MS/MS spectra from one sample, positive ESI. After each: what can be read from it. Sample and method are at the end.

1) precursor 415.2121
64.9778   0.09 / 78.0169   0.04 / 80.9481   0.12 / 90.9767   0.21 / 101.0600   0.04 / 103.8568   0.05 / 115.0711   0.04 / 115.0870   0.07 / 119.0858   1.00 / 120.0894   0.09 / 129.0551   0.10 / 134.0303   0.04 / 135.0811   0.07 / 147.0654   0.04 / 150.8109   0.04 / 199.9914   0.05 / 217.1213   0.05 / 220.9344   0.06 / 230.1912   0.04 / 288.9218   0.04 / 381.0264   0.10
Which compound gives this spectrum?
The ion is C24H31O6+. Estimated probability 0.95. Observed at 5.6 min.
Ranked candidates for C24H30O6 [M+H]+: 0.13 Austinoneol, C=C1C2(C)CC3=C(C)C4(C=CC(=O)OC4(C)C)CCC3(C)C1(C(=O)OC)C(=O)C2O; 0.87 other
Peak assignments: 101.0600 C5H9O2+; 119.0858 C9H11+; 129.0551 C6H9O3+; 135.0811 C9H11O+; 147.0654 C6H11O4+

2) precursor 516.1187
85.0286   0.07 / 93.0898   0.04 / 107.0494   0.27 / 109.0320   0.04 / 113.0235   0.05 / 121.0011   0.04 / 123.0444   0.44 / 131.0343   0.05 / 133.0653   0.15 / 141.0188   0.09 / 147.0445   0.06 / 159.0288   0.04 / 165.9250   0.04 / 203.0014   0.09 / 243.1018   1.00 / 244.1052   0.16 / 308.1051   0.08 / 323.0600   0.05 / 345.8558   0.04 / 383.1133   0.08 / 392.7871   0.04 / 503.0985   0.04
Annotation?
Likely formula C21H22O12S ([M+NH4]+, ion C21H26NO12S+). Estimated probability 0.93. Observed at 3.8 min.
Peak assignments: 85.0286 C4H5O2+; 107.0494 C7H7O+; 113.0235 C5H5O3+; 123.0444 C7H7O2+; 131.0343 C5H7O4+; 133.0653 C9H9O+; 141.0188 C6H5O4+; 147.0445 C9H7O2+; 159.0288 C6H7O5+; 203.0014 C7H7O5S+; 243.1018 C15H15O3+; 323.0600 C15H15O6S+

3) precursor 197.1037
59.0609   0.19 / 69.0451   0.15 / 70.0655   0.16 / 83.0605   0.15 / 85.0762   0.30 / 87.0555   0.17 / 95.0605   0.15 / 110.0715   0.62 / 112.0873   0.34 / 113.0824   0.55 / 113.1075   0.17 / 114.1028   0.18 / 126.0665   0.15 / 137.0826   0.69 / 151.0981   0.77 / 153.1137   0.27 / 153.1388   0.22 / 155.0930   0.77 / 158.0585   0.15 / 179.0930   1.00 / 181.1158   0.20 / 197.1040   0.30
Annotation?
Likely formula C8H12N4O2 ([M+H]+, ion C8H13N4O2+). Estimated probability 0.85. Observed at 7.8 min.
Peak assignments: 59.0609 C2H7N2+; 69.0451 C3H5N2+; 70.0655 C4H8N+; 83.0605 C4H7N2+; 85.0762 C4H9N2+; 87.0555 C3H7N2O+; 95.0605 C5H7N2+; 110.0715 C5H8N3+ loss of C3H5NO2; 112.0873 C5H10N3+ loss of C3H3NO2; 113.0824 C4H9N4+ loss of C4H4O2; 113.1075 C6H13N2+ loss of C2N2O2; 114.1028 C5H12N3+ loss of C3HNO2; 126.0665 C5H8N3O+ loss of C3H5NO; 137.0826 C6H9N4+ loss of C2H4O2; 151.0981 C7H11N4+ loss of CH2O2; 153.1137 C7H13N4+ loss of CO2; 155.0930 C6H11N4O+ loss of C2H2O; 179.0930 C8H11N4O+ loss of H2O; 197.1040 C8H13N4O2+ (precursor)

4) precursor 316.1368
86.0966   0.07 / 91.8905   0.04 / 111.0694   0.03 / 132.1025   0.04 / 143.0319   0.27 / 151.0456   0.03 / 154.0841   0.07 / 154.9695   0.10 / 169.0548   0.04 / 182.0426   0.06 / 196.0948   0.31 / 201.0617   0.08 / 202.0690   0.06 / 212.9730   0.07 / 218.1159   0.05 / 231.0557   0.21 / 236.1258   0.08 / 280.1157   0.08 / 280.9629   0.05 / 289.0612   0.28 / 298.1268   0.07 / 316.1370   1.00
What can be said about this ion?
Likely formula C12H23NO7 ([M+Na]+, ion C12H23NNaO7+). Likely class: Carboxylic acids and derivatives. Estimated probability 0.97. Observed at 1.0 min.
Ranked candidates for C12H23NO7 [M+Na]+: 0.08 CC(C)CC(NC(C=O)C(O)C(O)C(O)CO)C(=O)O; 0.07 CCC(C)C(NC(C=O)C(O)C(O)C(O)CO)C(=O)O (in silico); 0.85 other
Peak assignments: 86.0966 C5H12N+; 132.1025 C6H14NO2+; 143.0319 C4H8NaO4+; 154.0841 C6H13NNaO2+; 182.0426 C6H9NNaO4+; 196.0948 C8H15NNaO3+; 202.0690 C6H13NNaO5+; 236.1258 C11H19NNaO3+ loss of CH4O4; 298.1268 C12H21NNaO6+ loss of H2O; 316.1370 C12H23NNaO7+ (precursor)

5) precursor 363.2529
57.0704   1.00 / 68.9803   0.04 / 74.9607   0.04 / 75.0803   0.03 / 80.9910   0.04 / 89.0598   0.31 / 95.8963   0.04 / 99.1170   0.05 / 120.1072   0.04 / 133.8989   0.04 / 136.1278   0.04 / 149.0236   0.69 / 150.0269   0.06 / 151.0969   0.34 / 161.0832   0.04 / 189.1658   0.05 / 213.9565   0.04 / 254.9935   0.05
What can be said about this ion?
Likely formula C22H34O4 ([M+H]+, ion C22H35O4+). Likely class: Benzene and substituted derivatives. Estimated probability 0.95. Observed at 7.9 min.
Ranked candidates for C22H34O4 [M+H]+: 0.25 Diisoheptyl phthalate, CC(C)CCCCOC(=O)c1ccccc1C(=O)OCCCCC(C)C; 0.10 Diheptyl phthalate, CCCCCCCOC(=O)c1ccccc1C(=O)OCCCCCCC; 0.03 bis(2-ethylpentyl) benzene-1,2-dicarboxylate, CCCC(CC)COC(=O)c1ccccc1C(=O)OCC(CC)CCC; 0.03 bis(2,4-dimethylpentan-3-yl) benzene-1,2-dicarboxylate, CC(C)C(OC(=O)c1ccccc1C(=O)OC(C(C)C)C(C)C)C(C)C; 0.03 bis(3-ethylpentan-3-yl) benzene-1,2-dicarboxylate, CCC(CC)(CC)OC(=O)c1ccccc1C(=O)OC(CC)(CC)CC; 0.56 other
Peak assignments: 57.0704 C4H9+; 99.1170 C7H15+; 149.0236 C8H5O3+; 151.0969 C6H15O4+

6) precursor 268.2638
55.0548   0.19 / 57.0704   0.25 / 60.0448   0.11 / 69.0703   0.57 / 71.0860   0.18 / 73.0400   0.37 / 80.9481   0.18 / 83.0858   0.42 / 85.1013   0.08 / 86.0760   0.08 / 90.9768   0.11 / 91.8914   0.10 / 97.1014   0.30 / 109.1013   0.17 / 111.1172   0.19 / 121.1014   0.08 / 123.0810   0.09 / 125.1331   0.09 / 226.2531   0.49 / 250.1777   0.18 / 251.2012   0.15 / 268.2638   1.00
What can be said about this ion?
The ion is C17H34NO+. Estimated probability 1.00. Observed at 5.3 min.
Ranked candidates for C17H33NO [M+H]+: 0.12 N-[(E)-pentadec-2-enyl]acetamide, CCCCCCCCCCCCC=CCNC(C)=O; 0.88 other
Peak assignments: 55.0548 C4H7+; 57.0704 C4H9+; 60.0448 C2H6NO+; 69.0703 C5H9+; 71.0860 C5H11+; 83.0858 C6H11+; 85.1013 C6H13+; 97.1014 C7H13+; 109.1013 C8H13+; 111.1172 C8H15+; 121.1014 C9H13+; 123.0810 C8H11O+; 125.1331 C9H17+; 226.2531 C15H32N+ loss of C2H2O; 268.2638 C17H34NO+ (precursor)

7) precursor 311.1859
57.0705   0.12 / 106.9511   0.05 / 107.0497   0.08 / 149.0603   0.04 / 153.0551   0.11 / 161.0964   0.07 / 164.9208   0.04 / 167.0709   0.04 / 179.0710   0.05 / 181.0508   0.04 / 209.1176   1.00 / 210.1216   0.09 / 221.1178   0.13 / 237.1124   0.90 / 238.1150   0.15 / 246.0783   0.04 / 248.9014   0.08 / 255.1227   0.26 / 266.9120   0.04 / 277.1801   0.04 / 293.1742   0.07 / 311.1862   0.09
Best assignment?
Tentative composition C17H27O5+. Estimated probability 0.83. Observed at 5.6 min.
Peak assignments: 57.0705 C4H9+; 107.0497 C7H7O+; 149.0603 C9H9O2+; 153.0551 C8H9O3+; 161.0964 C11H13O+; 179.0710 C10H11O3+; 209.1176 C12H17O3+; 221.1178 C13H17O3+ loss of C4H10O2; 237.1124 C13H17O4+ loss of C4H10O; 255.1227 C13H19O5+ loss of C4H8; 293.1742 C17H25O4+ loss of H2O; 311.1862 C17H27O5+ (precursor)

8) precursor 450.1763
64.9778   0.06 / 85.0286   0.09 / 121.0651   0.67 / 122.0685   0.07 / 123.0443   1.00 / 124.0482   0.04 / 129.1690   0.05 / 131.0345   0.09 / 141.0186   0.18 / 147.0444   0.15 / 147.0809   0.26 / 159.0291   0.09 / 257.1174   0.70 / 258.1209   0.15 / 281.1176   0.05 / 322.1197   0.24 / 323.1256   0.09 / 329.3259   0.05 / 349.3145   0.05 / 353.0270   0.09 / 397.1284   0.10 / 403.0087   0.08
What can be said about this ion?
Likely formula C22H24O9 ([M+NH4]+, ion C22H28NO9+). Estimated probability 0.94. Observed at 4.6 min.
Peak assignments: 85.0286 C4H5O2+; 121.0651 C8H9O+; 123.0443 C7H7O2+; 131.0345 C5H7O4+; 141.0186 C6H5O4+; 147.0444 C9H7O2+; 147.0809 C10H11O+; 159.0291 C6H7O5+; 257.1174 C16H17O3+; 281.1176 C18H17O3+; 322.1197 C20H18O4+•; 397.1284 C22H21O7+ loss of 2 H2O + NH3

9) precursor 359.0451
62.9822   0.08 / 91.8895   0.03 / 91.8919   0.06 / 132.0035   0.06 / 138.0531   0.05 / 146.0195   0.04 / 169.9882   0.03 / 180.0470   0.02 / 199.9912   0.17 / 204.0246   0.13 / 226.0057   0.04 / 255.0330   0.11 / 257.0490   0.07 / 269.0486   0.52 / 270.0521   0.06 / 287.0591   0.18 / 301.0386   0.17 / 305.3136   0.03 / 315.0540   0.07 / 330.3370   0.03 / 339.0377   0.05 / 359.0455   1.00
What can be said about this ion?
Unassigned. Observed at 4.2 min.

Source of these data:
Organism or sample type: Rattus norvegicus
Acquired on: Q Exactive
Sample: sex: male
Data set: Nicotine Feeding Response Metabolomics
Tags: nicotine, untargetted metabolomics
